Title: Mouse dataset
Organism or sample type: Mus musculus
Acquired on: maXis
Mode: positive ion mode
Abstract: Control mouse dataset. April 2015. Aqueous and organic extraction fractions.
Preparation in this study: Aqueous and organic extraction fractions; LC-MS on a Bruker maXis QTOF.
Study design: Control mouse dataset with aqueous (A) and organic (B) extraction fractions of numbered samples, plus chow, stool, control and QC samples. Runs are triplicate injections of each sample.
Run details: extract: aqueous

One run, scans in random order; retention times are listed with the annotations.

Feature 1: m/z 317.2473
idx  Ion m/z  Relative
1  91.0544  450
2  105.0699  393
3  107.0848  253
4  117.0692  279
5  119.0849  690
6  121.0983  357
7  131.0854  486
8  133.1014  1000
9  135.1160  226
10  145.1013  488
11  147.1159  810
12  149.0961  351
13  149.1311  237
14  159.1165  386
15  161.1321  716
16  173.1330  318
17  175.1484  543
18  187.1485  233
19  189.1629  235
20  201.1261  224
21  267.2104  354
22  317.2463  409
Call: The ion is C21H33O2+. It comes off at 707 s.
Peaks:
- 317.2463 C21H33O2+ precursor
- 267.2104 C20H27+ (CH6O2 lost)
- 201.1261 C14H17O+ (C7H16O lost)
- 189.1629 C14H21+ (C7H12O2 lost)
- 187.1485 C14H19+ (C7H14O2 lost)
- 175.1484 C13H19+ (C8H14O2 lost)
- 173.1330 C13H17+ (C8H16O2 lost)
- 161.1321 C12H17+ (C9H16O2 lost)
- 159.1165 C12H15+ (C9H18O2 lost)
- 149.1311 C11H17+ (C10H16O2 lost)
- 149.0961 C10H13O+ (C11H20O lost)
- 147.1159 C11H15+ (C10H18O2 lost)
- 145.1013 C11H13+ (C10H20O2 lost)
- 135.1160 C10H15+ (C11H18O2 lost)
- 133.1014 C10H13+ (C11H20O2 lost)
- 131.0854 C10H11+ (C11H22O2 lost)
- 119.0849 C9H11+ (C12H22O2 lost)
- 117.0692 C9H9+
- 107.0848 C8H11+
- 105.0699 C8H9+
- 91.0544 C7H7+

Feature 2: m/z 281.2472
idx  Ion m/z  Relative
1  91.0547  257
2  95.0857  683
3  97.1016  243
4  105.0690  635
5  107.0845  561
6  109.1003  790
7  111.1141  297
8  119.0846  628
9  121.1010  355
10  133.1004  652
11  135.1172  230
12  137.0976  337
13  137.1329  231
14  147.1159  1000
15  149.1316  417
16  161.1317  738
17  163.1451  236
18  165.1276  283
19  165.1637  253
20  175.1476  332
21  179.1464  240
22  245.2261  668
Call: The ion is C18H33O2+. It comes off at 661 s.
Peaks:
- 245.2261 C18H29+ (2 H2O lost)
- 165.1637 C12H21+ (C6H12O2 lost)
- 165.1276 C11H17O+ (C7H16O lost)
- 149.1316 C11H17+ (C7H16O2 lost)
- 147.1159 C11H15+ (C7H18O2 lost)
- 137.1329 C10H17+ (C8H16O2 lost)
- 135.1172 C10H15+ (C8H18O2 lost)
- 133.1004 C10H13+ (C8H20O2 lost)
- 121.1010 C9H13+ (C9H20O2 lost)
- 119.0846 C9H11+ (C9H22O2 lost)
- 109.1003 C8H13+ (C10H20O2 lost)
- 107.0845 C8H11+ (C10H22O2 lost)
- 105.0690 C8H9+ (C10H24O2 lost)
- 97.1016 C7H13+ (C11H20O2 lost)
- 95.0857 C7H11+ (C11H22O2 lost)
- 91.0547 C7H7+ (C11H26O2 lost)

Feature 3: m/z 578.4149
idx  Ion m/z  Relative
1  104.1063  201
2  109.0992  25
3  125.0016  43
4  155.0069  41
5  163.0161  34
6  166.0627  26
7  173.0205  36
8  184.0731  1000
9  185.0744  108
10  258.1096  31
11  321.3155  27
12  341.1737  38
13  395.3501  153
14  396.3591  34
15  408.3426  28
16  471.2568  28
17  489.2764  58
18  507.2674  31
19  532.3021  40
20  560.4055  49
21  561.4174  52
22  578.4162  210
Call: lysophosphatidylcholine; LPC 22:1; C30H60NO7P; [M+H]+. Double-bond position and branching are not determined. It comes off at 626 s.
Peaks:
- 578.4162 C30H61NO7P+ precursor
- 560.4055 C30H59NO6P+ (H2O lost)
- 395.3501 C25H47O3+ (C5H14NO4P lost)
- 184.0731 C5H15NO4P+
- 104.1063 C5H14NO+

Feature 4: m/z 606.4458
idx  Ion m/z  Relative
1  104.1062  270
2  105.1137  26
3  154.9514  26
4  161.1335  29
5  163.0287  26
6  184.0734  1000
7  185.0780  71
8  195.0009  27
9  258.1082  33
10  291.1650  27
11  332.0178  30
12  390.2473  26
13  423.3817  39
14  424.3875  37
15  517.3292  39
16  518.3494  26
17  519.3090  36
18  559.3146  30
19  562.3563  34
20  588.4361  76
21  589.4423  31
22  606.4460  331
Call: Lipid: LPC 24:1 (C32H64NO7P, [M+H]+). It comes off at 671 s.
Peaks:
- 606.4460 C32H65NO7P+ precursor
- 588.4361 C32H63NO6P+ (H2O lost)
- 184.0734 C5H15NO4P+
- 104.1062 C5H14NO+

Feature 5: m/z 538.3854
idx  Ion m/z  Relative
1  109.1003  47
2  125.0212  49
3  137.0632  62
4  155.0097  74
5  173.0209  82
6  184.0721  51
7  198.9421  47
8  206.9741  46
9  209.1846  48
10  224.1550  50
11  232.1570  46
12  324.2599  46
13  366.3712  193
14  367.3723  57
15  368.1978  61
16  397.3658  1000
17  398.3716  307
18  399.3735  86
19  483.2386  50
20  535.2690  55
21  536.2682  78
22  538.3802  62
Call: The ion is C27H57NO7P+. It comes off at 656 s.
Peaks:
- 538.3802 C27H57NO7P+ precursor
- 397.3658 C25H49O3+ (C2H8NO4P lost)
- 366.3712 C24H48NO+ (C3H9O6P lost)
- 184.0721 C5H15NO4P+
- 173.0209 C3H10O6P+
- 155.0097 C3H8O5P+
- 109.1003 C8H13+

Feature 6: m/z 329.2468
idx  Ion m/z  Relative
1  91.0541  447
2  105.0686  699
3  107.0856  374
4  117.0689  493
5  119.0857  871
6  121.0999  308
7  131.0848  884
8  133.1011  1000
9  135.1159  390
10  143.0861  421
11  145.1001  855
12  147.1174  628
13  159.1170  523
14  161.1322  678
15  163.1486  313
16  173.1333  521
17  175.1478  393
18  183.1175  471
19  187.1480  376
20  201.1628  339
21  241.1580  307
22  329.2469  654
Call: The ion is C22H33O2+. It comes off at 652 s.
Peaks:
- 329.2469 C22H33O2+ precursor
- 241.1580 C17H21O+ (C5H12O lost)
- 201.1628 C15H21+ (C7H12O2 lost)
- 187.1480 C14H19+ (C8H14O2 lost)
- 183.1175 C14H15+ (C8H18O2 lost)
- 175.1478 C13H19+ (C9H14O2 lost)
- 163.1486 C12H19+ (C10H14O2 lost)
- 161.1322 C12H17+ (C10H16O2 lost)
- 159.1170 C12H15+ (C10H18O2 lost)
- 147.1174 C11H15+ (C11H18O2 lost)
- 145.1001 C11H13+ (C11H20O2 lost)
- 143.0861 C11H11+ (C11H22O2 lost)
- 135.1159 C10H15+ (C12H18O2 lost)
- 133.1011 C10H13+ (C12H20O2 lost)
- 131.0848 C10H11+ (C12H22O2 lost)
- 121.0999 C9H13+
- 119.0857 C9H11+
- 117.0689 C9H9+
- 107.0856 C8H11+
- 91.0541 C7H7+

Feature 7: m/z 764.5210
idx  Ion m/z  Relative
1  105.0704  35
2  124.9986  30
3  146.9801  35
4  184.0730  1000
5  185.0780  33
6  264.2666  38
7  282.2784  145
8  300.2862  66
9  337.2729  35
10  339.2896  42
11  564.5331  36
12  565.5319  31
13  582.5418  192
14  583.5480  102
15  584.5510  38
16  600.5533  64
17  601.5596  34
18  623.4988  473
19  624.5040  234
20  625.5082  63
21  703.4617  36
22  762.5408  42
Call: The ion is C43H75NO8P+. It comes off at 787 s.
Peaks:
- 339.2896 C21H39O3+
- 282.2784 C18H36NO+
- 184.0730 C5H15NO4P+

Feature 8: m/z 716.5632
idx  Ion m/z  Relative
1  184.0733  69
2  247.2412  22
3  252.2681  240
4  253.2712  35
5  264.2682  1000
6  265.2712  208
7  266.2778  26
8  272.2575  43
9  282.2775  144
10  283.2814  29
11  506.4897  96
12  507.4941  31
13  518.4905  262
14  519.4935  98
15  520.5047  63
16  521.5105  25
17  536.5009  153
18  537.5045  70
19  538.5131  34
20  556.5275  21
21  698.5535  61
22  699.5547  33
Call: [M+H]+ of HexCer 34:1;O3, C40H77NO9; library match, given at the level the spectrum supports. It comes off at 771 s.
Peaks:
- 536.5009 C34H66NO3+ (C6H12O6 lost)
- 518.4905 C34H64NO2+ (C6H14O7 lost)
- 506.4897 C33H64NO2+
- 282.2775 C18H36NO+
- 272.2575 C16H34NO2+
- 264.2682 C18H34N+
- 252.2681 C17H34N+

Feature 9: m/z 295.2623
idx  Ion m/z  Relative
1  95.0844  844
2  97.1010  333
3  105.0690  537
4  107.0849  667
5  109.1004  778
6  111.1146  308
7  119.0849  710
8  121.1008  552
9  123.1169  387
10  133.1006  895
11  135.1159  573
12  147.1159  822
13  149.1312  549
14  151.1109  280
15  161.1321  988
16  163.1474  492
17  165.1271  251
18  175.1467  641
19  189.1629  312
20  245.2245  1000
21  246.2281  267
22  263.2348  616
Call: The ion is C19H35O2+. It comes off at 742 s.
Peaks:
- 263.2348 C18H31O+ (CH4O lost)
- 245.2245 C18H29+ (CH6O2 lost)
- 165.1271 C11H17O+ (C8H18O lost)
- 163.1474 C12H19+ (C7H16O2 lost)
- 161.1321 C12H17+ (C7H18O2 lost)
- 151.1109 C10H15O+ (C9H20O lost)
- 149.1312 C11H17+ (C8H18O2 lost)
- 147.1159 C11H15+ (C8H20O2 lost)
- 135.1159 C10H15+ (C9H20O2 lost)
- 133.1006 C10H13+ (C9H22O2 lost)
- 123.1169 C9H15+ (C10H20O2 lost)
- 121.1008 C9H13+ (C10H22O2 lost)
- 119.0849 C9H11+ (C10H24O2 lost)
- 109.1004 C8H13+ (C11H22O2 lost)
- 107.0849 C8H11+ (C11H24O2 lost)
- 105.0690 C8H9+ (C11H26O2 lost)
- 97.1010 C7H13+ (C12H22O2 lost)
- 95.0844 C7H11+

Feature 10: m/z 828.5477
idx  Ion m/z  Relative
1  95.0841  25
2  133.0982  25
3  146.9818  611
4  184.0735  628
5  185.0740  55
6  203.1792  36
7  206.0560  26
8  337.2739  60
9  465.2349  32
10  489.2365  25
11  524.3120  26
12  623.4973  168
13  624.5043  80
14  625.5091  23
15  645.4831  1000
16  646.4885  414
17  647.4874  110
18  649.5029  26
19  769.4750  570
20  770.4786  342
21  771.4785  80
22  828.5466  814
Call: The ion is C46H80NNaO8P+. Likely class: Glycerophospholipids. It comes off at 787 s.
Peaks:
- 828.5466 C46H80NNaO8P+ precursor
- 769.4750 C43H71NaO8P+ (C3H9N lost)
- 624.5043 C35H72NNaO4P+
- 337.2739 C21H37O3+
- 146.9818 C2H5NaO4P+

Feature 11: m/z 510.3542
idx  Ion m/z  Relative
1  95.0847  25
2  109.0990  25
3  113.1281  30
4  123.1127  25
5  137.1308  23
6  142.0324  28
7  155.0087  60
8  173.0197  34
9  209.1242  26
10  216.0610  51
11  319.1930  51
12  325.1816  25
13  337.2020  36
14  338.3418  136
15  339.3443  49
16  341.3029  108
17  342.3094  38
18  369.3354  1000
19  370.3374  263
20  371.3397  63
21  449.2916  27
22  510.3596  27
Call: Lipid: LPE 20:0 (C25H52NO7P, [M+H]+). Branching and the place of the chain on the backbone are not determined. It comes off at 612 s.
Peaks:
- 510.3596 C25H53NO7P+ precursor
- 369.3354 C23H45O3+ (C2H8NO4P lost)
- 341.3029 C21H41O3+ (C4H12NO4P lost)
- 338.3418 C22H44NO+ (C3H9O6P lost)

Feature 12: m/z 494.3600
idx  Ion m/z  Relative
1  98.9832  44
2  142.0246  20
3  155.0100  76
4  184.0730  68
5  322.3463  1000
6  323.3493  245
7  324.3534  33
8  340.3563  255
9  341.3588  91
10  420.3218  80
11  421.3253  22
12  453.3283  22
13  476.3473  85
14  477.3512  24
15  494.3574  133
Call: [M+H]+ of LPE O-20:1, C25H52NO6P; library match, given at the level the spectrum supports. The chain is known only by its carbons and double bonds. It comes off at 625 s.
Peaks:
- 494.3574 C25H53NO6P+ precursor
- 476.3473 C25H51NO5P+ (H2O lost)
- 420.3218 C22H47NO4P+ (C3H6O2 lost)
- 340.3563 C22H46NO+ (C3H7O5P lost)
- 322.3463 C22H44N+ (C3H9O6P lost)
- 155.0100 C3H8O5P+

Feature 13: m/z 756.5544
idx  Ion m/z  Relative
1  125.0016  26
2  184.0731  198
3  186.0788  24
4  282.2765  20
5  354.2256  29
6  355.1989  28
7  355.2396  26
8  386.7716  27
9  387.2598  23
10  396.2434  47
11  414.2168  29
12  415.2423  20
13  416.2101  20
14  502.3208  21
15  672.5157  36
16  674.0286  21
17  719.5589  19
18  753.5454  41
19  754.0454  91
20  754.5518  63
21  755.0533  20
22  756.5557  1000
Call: Level 3: PC 34:3 | C42H78NO8P | [M+H]+. It comes off at 748 s.
Peaks:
- 756.5557 C42H79NO8P+ precursor
- 414.2168 C24H33NO3P+
- 354.2256 C19H32NO5+
- 184.0731 C5H15NO4P+

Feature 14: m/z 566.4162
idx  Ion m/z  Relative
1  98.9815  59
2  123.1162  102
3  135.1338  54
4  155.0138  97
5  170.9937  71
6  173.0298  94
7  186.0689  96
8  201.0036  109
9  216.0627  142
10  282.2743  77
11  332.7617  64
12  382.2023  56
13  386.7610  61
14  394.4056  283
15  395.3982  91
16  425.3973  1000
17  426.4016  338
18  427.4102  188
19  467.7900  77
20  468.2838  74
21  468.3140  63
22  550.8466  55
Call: Fragments are those of a lysophosphatidylethanolamine. Mass fits LPE 24:0, C29H60NO7P, as [M+H]+. It comes off at 704 s.
Peaks:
- 425.3973 C27H53O3+ (C2H8NO4P lost)
- 394.4056 C26H52NO+ (C3H9O6P lost)
- 216.0627 C5H15NO6P+
- 123.1162 C9H15+

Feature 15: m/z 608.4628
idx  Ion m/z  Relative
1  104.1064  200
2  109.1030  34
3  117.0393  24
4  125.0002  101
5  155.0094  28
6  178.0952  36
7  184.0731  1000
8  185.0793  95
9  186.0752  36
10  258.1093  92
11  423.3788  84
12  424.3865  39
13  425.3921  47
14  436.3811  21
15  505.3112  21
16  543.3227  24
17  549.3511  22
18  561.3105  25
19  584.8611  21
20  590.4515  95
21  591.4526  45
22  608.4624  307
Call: Lipid: LPC 24:0 (C32H66NO7P, [M+H]+). It comes off at 710 s.
Peaks:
- 608.4624 C32H67NO7P+ precursor
- 590.4515 C32H65NO6P+ (H2O lost)
- 258.1093 C8H21NO6P+
- 184.0731 C5H15NO4P+
- 125.0002 C2H6O4P+
- 104.1064 C5H14NO+

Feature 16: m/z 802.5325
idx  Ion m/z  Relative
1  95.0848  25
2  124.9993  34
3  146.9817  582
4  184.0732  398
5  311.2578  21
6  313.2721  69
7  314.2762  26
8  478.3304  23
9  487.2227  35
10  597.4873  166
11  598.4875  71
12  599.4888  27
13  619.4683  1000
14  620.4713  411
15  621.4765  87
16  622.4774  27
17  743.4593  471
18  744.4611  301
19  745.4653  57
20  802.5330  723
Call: C44H78NNaO8P+; most likely C44H78NO8P as [M+Na]+. No structure assigned. It comes off at 780 s.
Peaks:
- 802.5330 C44H78NNaO8P+ precursor
- 743.4593 C41H69NaO8P+ (C3H9N lost)
- 313.2721 C19H37O3+
- 146.9817 C2H5NaO4P+

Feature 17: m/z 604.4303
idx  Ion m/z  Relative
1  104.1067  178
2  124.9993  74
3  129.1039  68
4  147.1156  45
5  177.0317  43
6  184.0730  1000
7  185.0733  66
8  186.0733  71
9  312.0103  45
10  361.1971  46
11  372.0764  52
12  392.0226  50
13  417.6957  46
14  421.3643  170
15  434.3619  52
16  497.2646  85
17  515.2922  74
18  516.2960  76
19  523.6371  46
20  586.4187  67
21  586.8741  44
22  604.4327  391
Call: Level 3: LPC 24:2 | C32H62NO7P | [M+H]+. It comes off at 638 s.
Peaks:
- 604.4327 C32H63NO7P+ precursor
- 586.4187 C32H61NO6P+ (H2O lost)
- 434.3619 C27H48NO3+ (C5H15O4P lost)
- 421.3643 C27H49O3+ (C5H14NO4P lost)
- 184.0730 C5H15NO4P+
- 177.0317 C6H10O4P+
- 147.1156 C11H15+
- 124.9993 C2H6O4P+
- 104.1067 C5H14NO+

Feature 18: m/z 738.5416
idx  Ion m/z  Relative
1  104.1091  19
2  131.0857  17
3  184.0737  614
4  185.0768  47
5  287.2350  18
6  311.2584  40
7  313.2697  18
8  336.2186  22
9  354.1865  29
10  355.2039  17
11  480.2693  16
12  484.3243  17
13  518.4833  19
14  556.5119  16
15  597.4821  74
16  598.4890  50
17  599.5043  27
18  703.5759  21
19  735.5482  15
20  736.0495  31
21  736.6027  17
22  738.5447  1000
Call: [M+H]+ of PC O-34:5, C42H76NO7P (rule-based lipid annotation). It comes off at 774 s.
Peaks:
- 738.5447 C42H77NO7P+ precursor
- 599.5043 C39H67O4+ (C3H10NO3P lost)
- 597.4821 C32H70O7P+ (C10H7N lost)
- 311.2584 C19H35O3+
- 184.0737 C5H15NO4P+

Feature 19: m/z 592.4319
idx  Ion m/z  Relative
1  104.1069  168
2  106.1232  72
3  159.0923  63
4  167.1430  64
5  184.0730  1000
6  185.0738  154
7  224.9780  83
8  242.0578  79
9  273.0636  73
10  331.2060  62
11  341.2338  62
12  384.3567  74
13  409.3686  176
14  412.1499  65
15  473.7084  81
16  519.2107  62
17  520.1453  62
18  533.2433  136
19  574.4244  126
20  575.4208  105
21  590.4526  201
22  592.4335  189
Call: [M+H]+ of LPC 23:1, C31H62NO7P (rule-based lipid annotation). It comes off at 650 s.
Peaks:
- 592.4335 C31H63NO7P+ precursor
- 574.4244 C31H61NO6P+ (H2O lost)
- 409.3686 C26H49O3+ (C5H14NO4P lost)
- 242.0578 C10H13NO4P+
- 184.0730 C5H15NO4P+
- 167.1430 C11H19O+
- 104.1069 C5H14NO+

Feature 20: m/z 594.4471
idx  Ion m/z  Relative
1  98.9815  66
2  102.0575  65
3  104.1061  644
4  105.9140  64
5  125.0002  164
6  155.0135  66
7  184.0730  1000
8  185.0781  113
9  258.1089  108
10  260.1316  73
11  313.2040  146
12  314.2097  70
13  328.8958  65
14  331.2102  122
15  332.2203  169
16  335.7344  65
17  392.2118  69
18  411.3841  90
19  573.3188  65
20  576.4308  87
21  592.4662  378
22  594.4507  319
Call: [M+H]+ of LPC 23:0, C31H64NO7P (rule-based lipid annotation). It comes off at 688 s.
Peaks:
- 594.4507 C31H65NO7P+ precursor
- 411.3841 C26H51O3+ (C5H14NO4P lost)
- 258.1089 C8H21NO6P+
- 184.0730 C5H15NO4P+
- 125.0002 C2H6O4P+
- 104.1061 C5H14NO+

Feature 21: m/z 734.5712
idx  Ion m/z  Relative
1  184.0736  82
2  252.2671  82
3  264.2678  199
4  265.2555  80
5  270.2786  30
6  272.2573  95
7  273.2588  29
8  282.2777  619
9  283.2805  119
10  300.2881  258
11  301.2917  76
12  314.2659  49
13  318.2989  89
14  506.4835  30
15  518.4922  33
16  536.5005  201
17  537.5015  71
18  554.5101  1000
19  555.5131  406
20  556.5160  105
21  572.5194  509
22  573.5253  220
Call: C40H80NO10+; most likely C40H79NO10 as [M+H]+. No structure assigned. It comes off at 746 s.
Peaks:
- 554.5101 C34H68NO4+ (C6H12O6 lost)
- 536.5005 C34H66NO3+ (C6H14O7 lost)
- 318.2989 C18H40NO3+
- 300.2881 C18H38NO2+
- 282.2777 C18H36NO+
- 272.2573 C16H34NO2+
- 264.2678 C18H34N+
- 252.2671 C17H34N+

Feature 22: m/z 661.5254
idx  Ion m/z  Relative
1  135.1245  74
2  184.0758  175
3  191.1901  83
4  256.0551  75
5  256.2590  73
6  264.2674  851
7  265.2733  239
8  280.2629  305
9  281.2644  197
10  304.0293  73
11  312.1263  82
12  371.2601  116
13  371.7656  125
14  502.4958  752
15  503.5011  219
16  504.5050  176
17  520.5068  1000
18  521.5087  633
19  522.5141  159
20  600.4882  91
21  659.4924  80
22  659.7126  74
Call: The ion is C36H74N2O6P+. Likely class: Organic phosphoric acids and derivatives. It comes off at 753 s.
Peaks:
- 520.5068 C34H66NO2+ (C2H8NO4P lost)
- 502.4958 C34H64NO+ (C2H10NO5P lost)
- 280.2629 C18H34NO+
- 264.2674 C18H34N+
- 184.0758 C12H10NO+

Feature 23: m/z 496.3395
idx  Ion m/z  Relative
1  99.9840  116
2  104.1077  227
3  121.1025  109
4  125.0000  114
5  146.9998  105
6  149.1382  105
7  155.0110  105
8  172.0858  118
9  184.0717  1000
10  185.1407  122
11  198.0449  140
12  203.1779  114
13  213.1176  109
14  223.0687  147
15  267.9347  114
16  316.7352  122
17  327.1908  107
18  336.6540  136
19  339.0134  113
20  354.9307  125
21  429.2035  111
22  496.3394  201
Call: Level 3: LPC 16:0 | C24H50NO7P | [M+H]+. It comes off at 704 s.
Peaks:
- 496.3394 C24H51NO7P+ precursor
- 327.1908 C14H32O6P+ (C10H19NO lost)
- 203.1779 C15H23+
- 184.0717 C5H15NO4P+
- 155.0110 C3H8O5P+
- 125.0000 C2H6O4P+
- 104.1077 C5H14NO+

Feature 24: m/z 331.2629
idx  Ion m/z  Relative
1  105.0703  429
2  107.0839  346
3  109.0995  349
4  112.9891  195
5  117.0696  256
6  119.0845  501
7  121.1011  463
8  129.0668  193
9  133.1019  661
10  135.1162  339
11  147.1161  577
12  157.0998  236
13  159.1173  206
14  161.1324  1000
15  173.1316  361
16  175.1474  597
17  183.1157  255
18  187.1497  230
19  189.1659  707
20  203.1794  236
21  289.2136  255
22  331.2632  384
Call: The ion is C22H35O2+. It comes off at 670 s.
Peaks:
- 331.2632 C22H35O2+ precursor
- 203.1794 C15H23+ (C7H12O2 lost)
- 175.1474 C13H19+ (C9H16O2 lost)
- 173.1316 C13H17+ (C9H18O2 lost)
- 161.1324 C12H17+ (C10H18O2 lost)
- 159.1173 C12H15+ (C10H20O2 lost)
- 157.0998 C12H13+ (C10H22O2 lost)
- 147.1161 C11H15+ (C11H20O2 lost)
- 135.1162 C10H15+ (C12H20O2 lost)
- 121.1011 C9H13+
- 119.0845 C9H11+
- 117.0696 C9H9+
- 105.0703 C8H9+

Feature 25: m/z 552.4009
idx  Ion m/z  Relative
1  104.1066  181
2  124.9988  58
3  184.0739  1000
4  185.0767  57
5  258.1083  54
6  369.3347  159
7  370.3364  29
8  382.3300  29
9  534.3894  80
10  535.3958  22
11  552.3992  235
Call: lysophosphatidylcholine; LPC 20:0; C28H58NO7P; [M+H]+. It comes off at 617 s.
Peaks:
- 552.3992 C28H59NO7P+ precursor
- 534.3894 C28H57NO6P+ (H2O lost)
- 369.3347 C23H45O3+ (C5H14NO4P lost)
- 258.1083 C8H21NO6P+
- 184.0739 C5H15NO4P+
- 124.9988 C2H6O4P+
- 104.1066 C5H14NO+
